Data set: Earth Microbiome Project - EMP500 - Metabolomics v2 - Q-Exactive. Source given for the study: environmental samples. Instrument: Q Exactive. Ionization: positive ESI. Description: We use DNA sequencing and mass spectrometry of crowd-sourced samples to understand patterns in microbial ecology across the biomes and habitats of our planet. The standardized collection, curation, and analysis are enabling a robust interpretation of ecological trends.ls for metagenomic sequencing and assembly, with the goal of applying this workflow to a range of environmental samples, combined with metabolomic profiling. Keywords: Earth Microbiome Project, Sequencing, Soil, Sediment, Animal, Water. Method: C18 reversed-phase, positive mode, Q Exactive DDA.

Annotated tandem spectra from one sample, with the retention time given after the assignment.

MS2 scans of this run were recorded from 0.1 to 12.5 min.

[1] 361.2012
[57.0704,28.5] C4H9+;[113.0232,6.6] C5H5O3+;[123.0079,8.7];[155.0338,37.7] C7H7O4+;[189.0544,6.1] C11H9O3+;[217.0499,5.3] C12H9O4+;[245.1171,25.7] C15H17O3+;[249.0764,4.1] C13H13O5+;[259.1686,5.6] C17H23O2+;[273.1121,4.9] C16H17O4+;[301.1799,21.1] C19H25O3+;[329.1745,100.0] C20H25O4+.
What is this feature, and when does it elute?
Composition C21H29O5+; not identified further. Estimated probability 0.99. Observed at 6.5 min.

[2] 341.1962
[57.0704,90.8] C4H9+;[69.0702,14.7] C5H9+;[97.0648,29.1] C6H9O+;[123.1170,7.8] C9H15+;[135.1170,8.2] C10H15+;[147.1173,6.6] C11H15+;[151.1116,6.0] C10H15O+;[153.0546,7.6] C8H9O3+;[153.1273,12.8] C10H17O+;[155.0704,7.4] C8H11O3+;[163.1113,6.5] C11H15O+;[179.1068,9.7] C11H15O2+;[181.1223,12.3] C11H17O2+;[183.1379,43.0] C11H19O2+;[193.1223,7.0] C12H17O2+;[199.0602,6.4] C9H11O5+;[207.1015,5.9] C12H15O3+;[209.1181,7.1] C12H17O3+;[221.1176,7.5] C13H17O3+;[227.1282,6.3] C12H19O4+;[237.1479,7.1] C14H21O3+;[295.1904,100.0] C17H27O4+.
Identity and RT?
Composition C18H29O6+; not identified further. Estimated probability 0.96. Observed at 5.3 min.

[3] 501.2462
[57.0704,10.2] C4H9+;[161.0208,4.6] C7H6NaO3+;[167.0681,7.2] C7H12NaO3+;[205.1215,1.1] C13H17O2+;[254.0910,4.4] C14H15NaO3+•;[255.0986,2.4] C14H16NaO3+;[261.1129,1.5] C15H17O4+;[271.0940,13.7] C14H16NaO4+;[272.1028,0.9];[282.0859,1.3];[283.0935,6.2] C15H16NaO4+;[299.0886,1.5] C15H16NaO5+;[300.0975,1.2];[301.1051,0.8] C15H18NaO5+;[339.1571,1.6] C19H24NaO4+;[356.1591,3.7] C19H25NaO5+•;[357.1671,11.3] C19H26NaO5+;[367.1520,4.6] C20H24NaO5+;[441.2250,4.7] C24H34NaO6+;[444.1749,3.9] C22H29NaO8+•;[445.1863,1.1];[501.2459,100.0] C26H38NaO8+ (precursor).
Annotation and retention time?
Likely formula C26H38O8 ([M+Na]+, ion C26H38NaO8+). Estimated probability 0.96. Observed at 6.6 min.

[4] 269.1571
[57.0704,2.4] C4H9+;[135.0804,1.0] C9H11O+;[191.1428,11.6] C13H19O+;[198.0705,0.8];[206.1670,1.5] C14H22O+•;[213.0943,15.4] C11H17O2S+;[237.1318,0.8];[252.1544,6.2] C15H24OS+•;[254.1328,2.9] C14H22O2S+•;[269.1570,100.0] C15H25O2S+ (precursor).
What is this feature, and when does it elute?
Composition C15H25O2S+; not identified further. Estimated probability 1.00. Observed at 5.2 min.

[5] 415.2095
[57.0704,5.9] C4H9+;[119.0856,32.6] C9H11+;[355.1870,4.7] C20H28NaO4+;[383.1828,72.1] C21H28NaO5+;[415.2068,100.0] C22H32NaO6+ (precursor).
Annotation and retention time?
Likely formula C22H32O6 ([M+Na]+, ion C22H32NaO6+). Estimated probability 0.94. Observed at 6.5 min.
Structure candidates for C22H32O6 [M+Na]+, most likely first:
- 0.08 COC(=O)c1cc2c(c(O)c1O)C(C)CCC2C(C)CCCC(C)C(=O)OC (in silico)
- 0.05 COC1OC23CCC4(O)CC(=O)CCC14C2CCC1(C)C(C(=O)CO)CCC13
- 0.87 something else

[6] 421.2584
[57.0704,44.9] C4H9+;[71.0095,4.4];[90.9766,6.4];[137.0478,4.3];[175.8889,4.4];[177.0907,8.3] C11H13O2+;[207.1016,11.3] C12H15O3+;[221.1539,50.0] C14H21O2+;[243.1659,4.4];[263.1641,100.0] C16H23O3+;[305.1767,9.8];[390.8596,5.9];[398.8993,5.3];[403.2474,5.7] C24H35O5+.
What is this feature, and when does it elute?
Likely formula C24H36O6 ([M+H]+, ion C24H37O6+). Estimated probability 0.73. Observed at 6.5 min.

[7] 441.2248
[57.0703,1.0] C4H9+;[103.1409,1.1];[233.1528,1.8] C15H21O2+;[237.0881,2.4] C14H14NaO2+;[255.0993,10.1] C14H16NaO3+;[271.0919,1.1];[299.0887,4.9] C15H16NaO5+;[355.1534,1.6];[367.1516,5.4] C20H24NaO5+;[383.8412,1.0];[384.1537,11.7] C20H25NaO6+•;[385.1609,5.8] C20H26NaO6+;[441.2245,100.0] C24H34NaO6+ (precursor).
What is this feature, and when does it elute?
Composition C24H34NaO6+; not identified further. This ion alone may not settle the call. Estimated probability 0.94. Observed at 6.7 min.

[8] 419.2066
[57.0704,11.2] C4H9+;[121.1012,23.3] C9H13+;[137.0960,4.5] C9H13O+;[147.0806,6.9] C10H11O+;[149.0960,10.6] C10H13O+;[153.0547,27.4] C8H9O3+;[165.0901,6.1] C10H13O2+;[167.1076,5.3] C10H15O2+;[193.0860,4.5] C11H13O3+;[194.0936,8.8];[197.0806,11.2] C10H13O4+;[208.1095,6.6];[209.1173,100.0] C12H17O3+;[211.0969,6.5] C11H15O4+;[212.1042,34.8] C11H16O4+•;[233.1173,5.6] C14H17O3+.
Identity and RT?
Composition C23H31O7+; not identified further. Estimated probability 0.94. Observed at 5.3 min.

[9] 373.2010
[57.0704,100.0] C4H9+;[185.0594,11.1] C12H9O2+;[202.0621,4.7];[217.0858,14.9] C13H13O3+;[241.1232,6.2] C16H17O2+;[243.0654,7.3] C14H11O4+;[258.1249,23.4] C16H18O3+•;[273.1486,27.5] C17H21O3+;[355.1900,5.0] C22H27O4+;[373.1978,23.8] C22H29O5+ (precursor).
Annotation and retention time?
Composition C22H29O5+; not identified further. Likely class: Benzene and substituted derivatives. Estimated probability 0.99. Observed at 6.0 min.

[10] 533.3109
[57.0704,100.0] C4H9+;[69.0702,12.3] C5H9+;[205.1221,20.0] C13H17O2+;[221.1178,4.9] C13H17O3+;[245.1173,37.7] C15H17O3+;[277.1792,11.4] C17H25O3+;[289.1797,9.5] C18H25O3+;[299.1624,5.9];[301.1796,45.1] C19H25O3+;[317.1746,7.4] C19H25O4+;[385.2363,5.2] C24H33O4+;[515.3025,4.5].
Identity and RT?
Composition C30H45O8+; not identified further. Likely class: Prenol lipids. Estimated probability 0.98. Observed at 6.8 min.

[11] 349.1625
[193.1224,8.2] C12H17O2+;[232.2303,4.3];[233.1957,4.5];[260.8219,4.3];[299.1263,18.2];[301.1898,4.6];[308.1517,5.3];[327.3534,4.4];[331.1520,100.0] C17H24NaO5+;[349.1623,78.7] C17H26NaO6+ (precursor).
Which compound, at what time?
Composition C17H26NaO6+; not identified further. Estimated probability 0.93. Observed at 5.3 min.

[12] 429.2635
[57.0704,100.0] C4H9+;[127.0753,11.5] C7H11O2+;[289.1434,57.0] C17H21O4+;[345.2062,78.0] C21H29O4+;[429.2641,9.3] C26H37O5+ (precursor).
What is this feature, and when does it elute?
Composition C26H37O5+; not identified further. Estimated probability 0.98. Observed at 6.7 min.

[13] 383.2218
[57.0704,100.0] C4H9+;[95.0856,5.6] C7H11+;[109.1012,15.1] C8H13+;[111.0802,5.7] C7H11O+;[125.0958,4.3] C8H13O+;[139.0753,5.3] C8H11O2+;[149.1321,7.9] C11H17+;[151.1480,5.7] C11H19+;[167.1431,6.2] C11H19O+;[195.1377,6.1] C12H19O2+;[201.0905,6.2] C13H13O2+;[213.0912,5.4] C14H13O2+;[241.0856,14.0] C15H13O3+;[297.1485,41.9] C19H21O3+;[299.1643,13.1] C19H23O3+;[327.1595,4.1] C20H23O4+;[383.2227,5.1] C24H31O4+ (precursor).
Annotation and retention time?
Composition C24H31O4+; not identified further. Estimated probability 0.91. Observed at 6.2 min.

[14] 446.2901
[57.0704,55.5] C4H9+;[215.0700,77.0] C13H11O3+;[217.0859,40.4] C13H13O3+;[243.1373,9.8] C16H19O2+;[271.1337,25.0] C17H19O3+;[271.1588,5.5];[273.1488,39.0] C17H21O3+;[299.1274,43.6];[317.1386,100.0] C18H21O5+;[327.1953,6.5] C21H27O3+;[355.1919,28.1];[373.2012,95.5] C22H29O5+;[396.7260,5.7].
What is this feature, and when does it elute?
Best ion formula, uncertain: C26H40NO5+. Estimated probability 0.82. Observed at 6.6 min.

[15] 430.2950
[57.0704,10.7] C4H9+;[165.1146,9.1];[166.1227,100.0] C10H16NO+;[209.1170,6.8] C12H17O3+;[237.1618,7.0];[237.1850,88.8] C15H25O2+.
Identity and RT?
Best ion formula, uncertain: C26H40NO4+. This ion alone may not settle the call. Estimated probability 0.54. Observed at 6.4 min.

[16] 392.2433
[57.0704,21.2] C4H9+;[70.9421,5.5];[83.0857,19.6] C6H11+;[100.1372,7.2];[147.1174,8.0] C11H15+;[175.0755,9.4] C11H11O2+;[177.1266,13.1] C12H17O+;[191.0705,11.7] C11H11O3+;[203.1430,23.3] C14H19O+;[208.0957,11.0];[218.7670,5.9];[227.1419,7.6];[231.1383,16.4] C15H19O2+;[259.2061,16.8] C18H27O+;[273.1479,8.2] C17H21O3+;[290.1738,12.9];[293.1381,17.1] C16H21O5+;[303.2304,6.9];[329.2109,14.4] C21H29O3+;[331.1904,27.1] C20H27O4+;[346.2374,100.0] C21H32NO3+;[392.2424,6.9] C22H34NO5+ (precursor).
What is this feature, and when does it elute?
Likely formula C22H33NO5 ([M+H]+, ion C22H34NO5+). Estimated probability 0.95. Observed at 5.5 min.

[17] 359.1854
[57.0703,16.5] C4H9+;[70.0858,3.6];[89.0380,3.5] C7H5+;[101.1132,3.5];[150.1037,10.4] C10H14O+•;[189.7735,3.8];[193.0858,24.5] C11H13O3+;[257.1170,16.0] C16H17O3+;[259.1328,5.0] C16H19O3+;[285.1113,17.1] C17H17O4+;[303.0922,4.0];[303.1224,23.7] C17H19O5+;[313.1794,6.6] C20H25O3+;[325.9619,3.9];[341.1741,11.2] C21H25O4+;[348.0216,4.6];[359.1845,100.0] C21H27O5+ (precursor).
Identity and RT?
Composition C21H27O5+; not identified further. Estimated probability 0.99. Observed at 5.9 min.

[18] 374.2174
[57.0704,7.8] C4H9+;[137.0963,29.2] C9H13O+;[169.0859,26.8] C9H13O3+;[177.0911,6.3] C11H13O2+;[179.0703,17.2] C10H11O3+;[179.1065,35.0] C11H15O2+;[195.1015,8.4] C11H15O3+;[197.0808,27.1] C10H13O4+;[213.1123,11.3] C11H17O4+;[223.0975,6.6];[241.1071,100.0] C12H17O5+;[259.1183,15.9] C12H19O6+;[283.1180,6.3];[301.1275,9.2] C14H21O7+.
What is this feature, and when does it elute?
Likely formula C18H28O7 ([M+NH4]+, ion C18H32NO7+). Estimated probability 1.00. Observed at 5.5 min.

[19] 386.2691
[57.0703,27.4] C4H9+;[128.0510,6.6];[191.9068,7.8];[216.9217,8.5];[218.0815,33.1] C12H12NO3+;[272.2522,8.1];[274.1434,55.4] C16H20NO3+;[320.8637,7.6];[330.2060,100.0] C20H28NO3+;[350.2900,8.4];[386.2705,43.2] C24H36NO3+ (precursor).
Which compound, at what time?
Likely formula C24H35NO3 ([M+H]+, ion C24H36NO3+). Estimated probability 0.94. Observed at 5.8 min.

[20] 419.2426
[57.0704,100.0] C4H9+;[61.9709,5.5];[84.0948,5.5];[111.0804,9.9] C7H11O+;[160.0330,6.2];[205.0497,12.5] C11H9O4+;[221.1155,5.7];[221.2017,6.2];[233.1169,14.5] C14H17O3+;[238.1001,6.5];[243.1030,6.9];[261.1118,19.5] C15H17O4+;[315.1634,6.4];[317.1740,9.7] C19H25O4+;[399.3622,7.1].
Which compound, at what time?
Composition C24H35O6+; not identified further. Estimated probability 0.96. Observed at 6.7 min.

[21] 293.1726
[65.9781,3.9];[131.0388,5.0];[131.9905,4.1];[245.1508,29.2] C14H22NaO2+;[275.1616,14.5] C15H24NaO3+;[293.1721,100.0] C15H26NaO4+ (precursor).
Identity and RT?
Composition C15H26NaO4+; not identified further. Estimated probability 0.96. Observed at 4.3 min.
